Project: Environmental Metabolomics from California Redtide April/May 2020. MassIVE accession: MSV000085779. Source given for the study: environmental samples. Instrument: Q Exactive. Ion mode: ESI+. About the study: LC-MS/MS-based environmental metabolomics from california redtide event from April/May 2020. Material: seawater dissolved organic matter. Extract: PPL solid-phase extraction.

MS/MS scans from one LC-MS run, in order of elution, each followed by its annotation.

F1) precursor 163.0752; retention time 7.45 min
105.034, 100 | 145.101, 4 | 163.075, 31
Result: Ion formula C10H11O2+; adduct and structure open.
Peak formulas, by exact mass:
105.034: C7H5O+
163.075: C10H11O2+ precursor

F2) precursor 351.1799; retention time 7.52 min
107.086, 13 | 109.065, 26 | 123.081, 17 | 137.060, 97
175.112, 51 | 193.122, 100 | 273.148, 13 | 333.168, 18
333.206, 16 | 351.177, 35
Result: Ion formula C19H27O6+; adduct and structure open.
Peak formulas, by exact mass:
107.086: C8H11+
109.065: C7H9O+
137.060: C8H9O2+
175.112: C12H15O+
193.122: C12H17O2+
351.177: C19H27O6+ precursor

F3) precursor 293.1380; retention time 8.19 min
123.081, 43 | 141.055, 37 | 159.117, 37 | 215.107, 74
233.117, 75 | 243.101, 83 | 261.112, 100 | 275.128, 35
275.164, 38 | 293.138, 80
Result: Ion formula C16H21O5+; adduct and structure open.
Peak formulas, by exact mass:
141.055: C7H9O3+
159.117: C12H15+
215.107: C14H15O2+
243.101: C15H15O3+
261.112: C15H17O4+
275.128: C16H19O4+
293.138: C16H21O5+ precursor

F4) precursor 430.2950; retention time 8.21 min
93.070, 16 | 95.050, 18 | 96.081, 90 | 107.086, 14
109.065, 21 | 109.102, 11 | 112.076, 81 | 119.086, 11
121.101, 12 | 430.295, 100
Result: Ion formula C26H40NO4+; adduct and structure open.
Peak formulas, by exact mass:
93.070: C7H9+
95.050: C6H7O+
96.081: C6H10N+
107.086: C8H11+
109.065: C7H9O+
109.102: C8H13+
112.076: C6H10NO+
119.086: C9H11+
430.295: C26H40NO4+ precursor

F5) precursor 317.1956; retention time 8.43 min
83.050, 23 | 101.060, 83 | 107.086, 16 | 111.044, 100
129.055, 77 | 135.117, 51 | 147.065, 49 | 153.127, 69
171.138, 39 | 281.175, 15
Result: Ion C16H29O6+, likely [M+H]+ of C16H28O6; structure open.
Peak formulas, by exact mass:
83.050: C5H7O+
101.060: C5H9O2+
107.086: C8H11+
111.044: C6H7O2+
129.055: C6H9O3+
135.117: C10H15+
147.065: C6H11O4+
153.127: C10H17O+
171.138: C10H19O2+
281.175: C16H25O4+

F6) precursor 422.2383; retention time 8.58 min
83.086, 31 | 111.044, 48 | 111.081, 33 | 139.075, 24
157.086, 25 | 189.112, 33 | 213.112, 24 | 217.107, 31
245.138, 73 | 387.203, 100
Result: Ion C19H36NO9+, likely [M+NH4]+ of C19H32O9; structure open.
Peak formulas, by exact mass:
83.086: C6H11+
111.044: C6H7O2+
111.081: C7H11O+
139.075: C8H11O2+
157.086: C8H13O3+
189.112: C9H17O4+
387.203: C19H31O8+

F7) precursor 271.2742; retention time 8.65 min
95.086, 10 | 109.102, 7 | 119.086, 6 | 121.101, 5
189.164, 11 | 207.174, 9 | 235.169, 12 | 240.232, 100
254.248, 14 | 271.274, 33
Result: Ion C16H35N2O+, likely [M+H]+ of C16H34N2O; structure open.
Peak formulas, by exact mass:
95.086: C7H11+
109.102: C8H13+
119.086: C9H11+
240.232: C15H30NO+
271.274: C16H35N2O+ precursor

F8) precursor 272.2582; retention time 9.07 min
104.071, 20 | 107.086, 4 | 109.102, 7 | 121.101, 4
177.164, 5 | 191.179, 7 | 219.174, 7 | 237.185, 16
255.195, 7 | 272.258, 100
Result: Ion formula C16H34NO2+; adduct and structure open.
Peak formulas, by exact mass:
104.071: C4H10NO2+
107.086: C8H11+
109.102: C8H13+
177.164: C13H21+
191.179: C14H23+
272.258: C16H34NO2+ precursor

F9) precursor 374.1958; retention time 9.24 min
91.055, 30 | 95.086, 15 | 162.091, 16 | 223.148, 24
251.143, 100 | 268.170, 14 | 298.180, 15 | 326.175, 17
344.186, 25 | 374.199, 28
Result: Ion formula C21H28NO5+; adduct and structure open.
Peak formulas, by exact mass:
91.055: C7H7+
95.086: C7H11+
162.091: C10H12NO+
223.148: C17H19+
251.143: C18H19O+
268.170: C18H22NO+
298.180: C19H24NO2+
326.175: C20H24NO3+
344.186: C20H26NO4+
374.199: C21H28NO5+ precursor

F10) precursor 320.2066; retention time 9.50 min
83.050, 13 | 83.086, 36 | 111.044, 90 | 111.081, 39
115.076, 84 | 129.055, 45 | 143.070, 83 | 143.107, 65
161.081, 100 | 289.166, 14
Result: Ion C15H30NO6+, likely [M+NH4]+ of C15H26O6; structure open.
Peak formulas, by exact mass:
83.050: C5H7O+
83.086: C6H11+
111.044: C6H7O2+
111.081: C7H11O+
115.076: C6H11O2+
129.055: C6H9O3+
143.070: C7H11O3+
143.107: C8H15O2+
161.081: C7H13O4+
289.166: C14H25O6+

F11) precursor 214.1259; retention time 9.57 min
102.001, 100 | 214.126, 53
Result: Best structure, with high confidence: Octhilinone, CCCCCCCCn1sccc1=O (C11H19NOS, [M+H]+).
Peak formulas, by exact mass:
102.001: C3H4NOS+
214.126: C11H20NOS+ precursor
Chance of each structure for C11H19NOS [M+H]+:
Octhilinone, CCCCCCCCn1sccc1=O: 94%
other: 6%

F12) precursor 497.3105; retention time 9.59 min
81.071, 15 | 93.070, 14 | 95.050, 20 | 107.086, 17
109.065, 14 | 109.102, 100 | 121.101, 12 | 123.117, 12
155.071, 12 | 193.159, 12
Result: Ion formula C27H45O8+; adduct and structure open.
Peak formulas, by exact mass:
81.071: C6H9+
93.070: C7H9+
95.050: C6H7O+
107.086: C8H11+
109.065: C7H9O+
109.102: C8H13+
123.117: C9H15+
155.071: C8H11O3+
193.159: C13H21O+

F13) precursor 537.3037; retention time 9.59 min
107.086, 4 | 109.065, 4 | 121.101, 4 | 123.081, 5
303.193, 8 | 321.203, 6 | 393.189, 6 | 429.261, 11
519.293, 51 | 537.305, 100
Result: Ion C27H46NaO9+, likely [M+Na]+ of C27H46O9; structure open.
Peak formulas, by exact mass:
107.086: C8H11+
109.065: C7H9O+
303.193: C17H28NaO3+
393.189: C19H30NaO7+
519.293: C27H44NaO8+
537.305: C27H46NaO9+ precursor

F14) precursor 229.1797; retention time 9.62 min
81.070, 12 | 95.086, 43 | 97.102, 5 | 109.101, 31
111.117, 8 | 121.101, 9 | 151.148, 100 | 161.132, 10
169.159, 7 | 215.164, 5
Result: Ion C13H25O3+, likely [M+H]+ of C13H24O3; structure open.
Peak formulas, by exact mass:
81.070: C6H9+
95.086: C7H11+
97.102: C7H13+
109.101: C8H13+
111.117: C8H15+
151.148: C11H19+
161.132: C12H17+
169.159: C11H21O+
215.164: C12H23O3+

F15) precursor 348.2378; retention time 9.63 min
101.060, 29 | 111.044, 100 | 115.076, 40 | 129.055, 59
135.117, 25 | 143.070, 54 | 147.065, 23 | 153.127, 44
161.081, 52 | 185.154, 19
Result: Ion C17H34NO6+, likely [M+NH4]+ of C17H30O6; structure open.
Peak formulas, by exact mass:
101.060: C5H9O2+
111.044: C6H7O2+
115.076: C6H11O2+
129.055: C6H9O3+
135.117: C10H15+
143.070: C7H11O3+
147.065: C6H11O4+
153.127: C10H17O+
161.081: C7H13O4+
185.154: C11H21O2+

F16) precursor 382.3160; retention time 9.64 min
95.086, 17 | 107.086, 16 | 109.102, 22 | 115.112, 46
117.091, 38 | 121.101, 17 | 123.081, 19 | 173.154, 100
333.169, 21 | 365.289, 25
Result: Ion C19H44NO6+, likely [M+NH4]+ of C19H40O6; structure open. Class: Organooxygen compounds.
Peak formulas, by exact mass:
95.086: C7H11+
107.086: C8H11+
109.102: C8H13+
115.112: C7H15O+
117.091: C6H13O2+
173.154: C10H21O2+
Chance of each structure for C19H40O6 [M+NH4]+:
5,8,11,14-tetramethyl-4,7,10,13,16-pentaoxaicosan-2-ol, CCCCOCC(C)OCC(C)OCC(C)OCC(C)OCC(C)O: 7%
CCCCOC(C)COC(C)COC(C)COC(C)COC(C)CO: 4%
other: 89%

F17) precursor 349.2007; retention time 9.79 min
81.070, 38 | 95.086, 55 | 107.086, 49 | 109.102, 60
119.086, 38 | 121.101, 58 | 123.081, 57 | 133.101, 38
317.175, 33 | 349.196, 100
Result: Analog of 5-[5-(acetyloxymethyl)-1,2,4a-trimethyl-7-oxo-3,4,8,8a-tetrahydro-2H-naphthalen-1-yl]-3-methylpentanoic acid (CC(=O)OCC1=CC(=O)CC2C1(C)CCC(C)C2(C)CCC(C)CC(=O)O); mass difference -30.0470, -C2H6. So [M+H]+ of C20H28O5. The scaffold is a hypothesis.
Peak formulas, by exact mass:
81.070: C6H9+
95.086: C7H11+
107.086: C8H11+
109.102: C8H13+
119.086: C9H11+

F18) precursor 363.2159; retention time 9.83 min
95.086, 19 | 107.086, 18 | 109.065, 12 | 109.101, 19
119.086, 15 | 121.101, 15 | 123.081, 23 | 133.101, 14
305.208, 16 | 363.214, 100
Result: Level 3: related to the [M+H]+ ion of 5-[5-(acetyloxymethyl)-1,2,4a-trimethyl-7-oxo-3,4,8,8a-tetrahydro-2H-naphthalen-1-yl]-3-methylpentanoic acid, CC(=O)OCC1=CC(=O)CC2C1(C)CCC(C)C2(C)CCC(C)CC(=O)O, with -CH4 (-16.0313 Da). So [M+H]+ of C21H30O5. The link is tentative.
Peak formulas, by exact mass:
95.086: C7H11+
107.086: C8H11+
109.065: C7H9O+
109.101: C8H13+
119.086: C9H11+
363.214: C21H31O5+ precursor

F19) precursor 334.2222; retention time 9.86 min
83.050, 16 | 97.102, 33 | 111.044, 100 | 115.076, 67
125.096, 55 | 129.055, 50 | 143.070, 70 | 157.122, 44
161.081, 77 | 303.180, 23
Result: Ion C16H32NO6+, likely [M+NH4]+ of C16H28O6; structure open.
Peak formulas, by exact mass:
83.050: C5H7O+
97.102: C7H13+
111.044: C6H7O2+
115.076: C6H11O2+
125.096: C8H13O+
129.055: C6H9O3+
143.070: C7H11O3+
157.122: C9H17O2+
161.081: C7H13O4+

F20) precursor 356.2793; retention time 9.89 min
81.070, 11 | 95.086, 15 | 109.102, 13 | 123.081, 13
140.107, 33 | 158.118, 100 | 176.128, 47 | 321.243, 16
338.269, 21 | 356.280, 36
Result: Ion formula C20H38NO4+; adduct and structure open.
Peak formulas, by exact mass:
81.070: C6H9+
95.086: C7H11+
109.102: C8H13+
140.107: C8H14NO+
158.118: C8H16NO2+
176.128: C8H18NO3+
321.243: C20H33O3+
338.269: C20H36NO3+
356.280: C20H38NO4+ precursor

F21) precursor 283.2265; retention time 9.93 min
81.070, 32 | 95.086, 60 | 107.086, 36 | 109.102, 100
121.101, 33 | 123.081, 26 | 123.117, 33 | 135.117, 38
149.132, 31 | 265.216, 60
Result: Ion formula C17H31O3+; adduct and structure open.
Peak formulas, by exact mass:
81.070: C6H9+
95.086: C7H11+
107.086: C8H11+
109.102: C8H13+
123.117: C9H15+
135.117: C10H15+
149.132: C11H17+
265.216: C17H29O2+

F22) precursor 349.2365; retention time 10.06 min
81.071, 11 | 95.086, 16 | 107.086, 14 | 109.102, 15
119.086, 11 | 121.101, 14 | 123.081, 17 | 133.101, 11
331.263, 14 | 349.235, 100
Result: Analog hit: FA 18:2;O3 | [M+H-2H2O]+ | delta +56.0262 | +C3H4O. That gives C21H33O4+. Treat the relationship as a lead only.
Peak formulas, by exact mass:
81.071: C6H9+
95.086: C7H11+
107.086: C8H11+
109.102: C8H13+
119.086: C9H11+
349.235: C21H33O4+ precursor

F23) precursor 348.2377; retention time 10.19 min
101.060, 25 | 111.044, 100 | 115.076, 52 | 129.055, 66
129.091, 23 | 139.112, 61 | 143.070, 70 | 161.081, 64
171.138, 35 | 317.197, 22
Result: Ion C17H34NO6+, likely [M+NH4]+ of C17H30O6; structure open.
Peak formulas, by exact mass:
101.060: C5H9O2+
111.044: C6H7O2+
115.076: C6H11O2+
129.055: C6H9O3+
129.091: C7H13O2+
139.112: C9H15O+
143.070: C7H11O3+
161.081: C7H13O4+
171.138: C10H19O2+
317.197: C16H29O6+

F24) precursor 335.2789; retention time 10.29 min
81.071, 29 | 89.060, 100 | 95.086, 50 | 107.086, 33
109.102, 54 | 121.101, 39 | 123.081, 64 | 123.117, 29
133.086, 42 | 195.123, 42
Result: Ion C18H39O5+, likely [M+H]+ of C18H38O5; structure open.
Peak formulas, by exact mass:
81.071: C6H9+
95.086: C7H11+
107.086: C8H11+
109.102: C8H13+
123.117: C9H15+
195.123: C8H19O5+
Chance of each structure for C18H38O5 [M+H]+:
2-[2-[2-(2-decoxyethoxy)ethoxy]ethoxy]ethanol, CCCCCCCCCCOCCOCCOCCOCCO: 28%
other: 72%

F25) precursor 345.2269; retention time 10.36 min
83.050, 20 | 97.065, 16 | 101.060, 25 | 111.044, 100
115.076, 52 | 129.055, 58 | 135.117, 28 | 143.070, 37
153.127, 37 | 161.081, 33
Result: Ion C18H33O6+, likely [M+H]+ of C18H32O6; structure open.
Peak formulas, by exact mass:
83.050: C5H7O+
97.065: C6H9O+
101.060: C5H9O2+
111.044: C6H7O2+
115.076: C6H11O2+
129.055: C6H9O3+
135.117: C10H15+
143.070: C7H11O3+
153.127: C10H17O+
161.081: C7H13O4+

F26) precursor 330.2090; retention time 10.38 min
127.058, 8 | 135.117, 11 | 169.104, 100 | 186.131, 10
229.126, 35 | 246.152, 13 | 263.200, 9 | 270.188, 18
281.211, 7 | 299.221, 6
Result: Ion C17H32NO3S+, likely [M+H]+ of C17H31NO3S; structure open.
Peak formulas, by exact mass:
127.058: C7H11S+
135.117: C10H15+
169.104: C10H17S+
186.131: C10H20NS+
229.126: C12H21O2S+
246.152: C12H24NO2S+

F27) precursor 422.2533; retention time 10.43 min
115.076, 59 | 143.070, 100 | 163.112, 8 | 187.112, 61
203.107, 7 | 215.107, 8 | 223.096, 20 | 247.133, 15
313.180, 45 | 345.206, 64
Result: Ion C23H36NO6+, likely [M+NH4]+ of C23H32O6; structure open.
Peak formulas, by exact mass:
115.076: C6H11O2+
143.070: C7H11O3+
163.112: C11H15O+
187.112: C13H15O+
203.107: C13H15O2+
215.107: C14H15O2+
223.096: C12H15O4+

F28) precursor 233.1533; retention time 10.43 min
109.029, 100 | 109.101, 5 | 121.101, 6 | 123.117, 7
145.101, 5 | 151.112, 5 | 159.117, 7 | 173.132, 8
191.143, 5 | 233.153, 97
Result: Ion formula C15H21O2+; adduct and structure open.
Peak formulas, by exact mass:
109.029: C6H5O2+
109.101: C8H13+
123.117: C9H15+
151.112: C10H15O+
159.117: C12H15+
173.132: C13H17+
191.143: C13H19O+
233.153: C15H21O2+ precursor

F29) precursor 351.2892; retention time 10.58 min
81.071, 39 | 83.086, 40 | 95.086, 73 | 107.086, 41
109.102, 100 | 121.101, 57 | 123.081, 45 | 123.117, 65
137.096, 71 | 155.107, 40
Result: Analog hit: FA 18:2;O | [M+H]+ | delta +54.0470 | +C4H6. Ion C22H39O3+, neutral C22H38O3. The scaffold is a hypothesis.
Peak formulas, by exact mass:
81.071: C6H9+
83.086: C6H11+
95.086: C7H11+
107.086: C8H11+
109.102: C8H13+
123.117: C9H15+
137.096: C9H13O+

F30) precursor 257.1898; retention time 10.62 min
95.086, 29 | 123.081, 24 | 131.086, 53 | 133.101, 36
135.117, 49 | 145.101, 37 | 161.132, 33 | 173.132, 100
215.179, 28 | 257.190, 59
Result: Ion formula C18H25O+; adduct and structure open.
Peak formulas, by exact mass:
95.086: C7H11+
131.086: C10H11+
135.117: C10H15+
161.132: C12H17+
173.132: C13H17+
215.179: C16H23+
257.190: C18H25O+ precursor
